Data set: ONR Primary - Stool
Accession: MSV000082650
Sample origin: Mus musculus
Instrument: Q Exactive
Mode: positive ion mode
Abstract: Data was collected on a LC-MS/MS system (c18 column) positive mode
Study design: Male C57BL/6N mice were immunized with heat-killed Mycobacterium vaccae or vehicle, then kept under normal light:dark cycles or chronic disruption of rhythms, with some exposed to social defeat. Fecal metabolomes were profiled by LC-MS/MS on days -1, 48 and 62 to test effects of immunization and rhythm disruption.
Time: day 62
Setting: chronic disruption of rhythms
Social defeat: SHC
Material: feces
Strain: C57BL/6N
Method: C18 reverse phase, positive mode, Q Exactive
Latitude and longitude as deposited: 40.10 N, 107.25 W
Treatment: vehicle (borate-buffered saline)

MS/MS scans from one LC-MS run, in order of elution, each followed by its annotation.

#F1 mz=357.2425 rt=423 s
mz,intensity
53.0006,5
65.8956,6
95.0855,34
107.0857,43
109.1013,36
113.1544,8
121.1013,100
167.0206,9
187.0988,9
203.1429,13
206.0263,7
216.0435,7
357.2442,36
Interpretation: The ion is C23H33O3+. Confidence 0.99.
Possible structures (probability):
Digitoxigenin, CC12CCC(O)CC1CCC1C2CCC2(C)C(C3=CC(=O)OC3)CCC12O as [M+H-H2O]+ 0.16
C=C1C=C(OC)C(=O)C(CC2(C)C(C)CCC3(C)C(=C)CCCC32)=C1O as [M+H]+ 0.03
not listed 0.81
Annotated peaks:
95.0855 C7H11+
107.0857 C8H11+
109.1013 C8H13+
121.1013 C9H13+
203.1429 C14H19O+
357.2442 C23H33O3+ (precursor)

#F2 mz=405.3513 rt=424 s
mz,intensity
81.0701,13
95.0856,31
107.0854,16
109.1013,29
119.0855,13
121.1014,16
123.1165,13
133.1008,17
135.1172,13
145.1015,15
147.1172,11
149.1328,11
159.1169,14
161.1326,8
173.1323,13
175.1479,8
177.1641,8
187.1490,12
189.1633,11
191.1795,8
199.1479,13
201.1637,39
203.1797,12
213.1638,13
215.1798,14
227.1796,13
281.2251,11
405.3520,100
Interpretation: The ion is C30H45+. Confidence 0.98.
Annotated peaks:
81.0701 C6H9+
95.0856 C7H11+
107.0854 C8H11+
109.1013 C8H13+
119.0855 C9H11+
121.1014 C9H13+
123.1165 C9H15+
133.1008 C10H13+
135.1172 C10H15+
145.1015 C11H13+
147.1172 C11H15+
149.1328 C11H17+
159.1169 C12H15+
161.1326 C12H17+
173.1323 C13H17+
175.1479 C13H19+
177.1641 C13H21+
187.1490 C14H19+
189.1633 C14H21+
191.1795 C14H23+
199.1479 C15H19+
201.1637 C15H21+
203.1797 C15H23+
213.1638 C16H21+
215.1798 C16H23+
227.1796 C17H23+
405.3520 C30H45+ (precursor)

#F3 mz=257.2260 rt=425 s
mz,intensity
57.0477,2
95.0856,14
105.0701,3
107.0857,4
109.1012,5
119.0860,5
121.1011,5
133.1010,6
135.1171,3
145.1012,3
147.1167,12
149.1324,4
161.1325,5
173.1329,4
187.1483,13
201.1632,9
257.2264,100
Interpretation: The ion is C19H29+. Confidence 1.00.
Annotated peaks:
95.0856 C7H11+
105.0701 C8H9+
107.0857 C8H11+
109.1012 C8H13+
119.0860 C9H11+
121.1011 C9H13+
133.1010 C10H13+
135.1171 C10H15+
145.1012 C11H13+
147.1167 C11H15+
149.1324 C11H17+
161.1325 C12H17+ loss of C7H12
173.1329 C13H17+ loss of C6H12
187.1483 C14H19+ loss of C5H10
201.1632 C15H21+ loss of C4H8
257.2264 C19H29+ (precursor)

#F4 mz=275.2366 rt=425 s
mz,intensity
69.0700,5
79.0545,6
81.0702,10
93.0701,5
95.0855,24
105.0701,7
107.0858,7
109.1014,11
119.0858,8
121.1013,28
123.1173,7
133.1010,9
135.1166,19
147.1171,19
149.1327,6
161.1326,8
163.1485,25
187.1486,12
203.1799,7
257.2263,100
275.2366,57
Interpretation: The ion is C19H31O+. Confidence 1.00.
Annotated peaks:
69.0700 C5H9+
79.0545 C6H7+
81.0702 C6H9+
93.0701 C7H9+
95.0855 C7H11+
105.0701 C8H9+
107.0858 C8H11+
109.1014 C8H13+
119.0858 C9H11+
121.1013 C9H13+
123.1173 C9H15+
133.1010 C10H13+
135.1166 C10H15+
147.1171 C11H15+
149.1327 C11H17+
161.1326 C12H17+
163.1485 C12H19+
187.1486 C14H19+ loss of C5H12O
203.1799 C15H23+ loss of C4H8O
257.2263 C19H29+ loss of H2O
275.2366 C19H31O+ (precursor)

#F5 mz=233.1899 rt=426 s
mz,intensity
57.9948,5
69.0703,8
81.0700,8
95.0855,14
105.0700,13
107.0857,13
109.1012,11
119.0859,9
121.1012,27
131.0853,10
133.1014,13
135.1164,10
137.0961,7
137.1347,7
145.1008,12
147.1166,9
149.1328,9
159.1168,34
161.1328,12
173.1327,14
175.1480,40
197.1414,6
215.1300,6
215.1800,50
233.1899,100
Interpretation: The ion is C16H25O+. Confidence 1.00.
Annotated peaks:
69.0703 C5H9+
81.0700 C6H9+
95.0855 C7H11+
105.0700 C8H9+
107.0857 C8H11+
109.1012 C8H13+
119.0859 C9H11+
121.1012 C9H13+
131.0853 C10H11+
133.1014 C10H13+
135.1164 C10H15+ loss of C6H10O
137.0961 C9H13O+ loss of C7H12
145.1008 C11H13+ loss of C5H12O
147.1166 C11H15+ loss of C5H10O
149.1328 C11H17+ loss of C5H8O
159.1168 C12H15+ loss of C4H10O
161.1328 C12H17+ loss of C4H8O
173.1327 C13H17+ loss of C3H8O
175.1480 C13H19+ loss of C3H6O
215.1800 C16H23+ loss of H2O
233.1899 C16H25O+ (precursor)
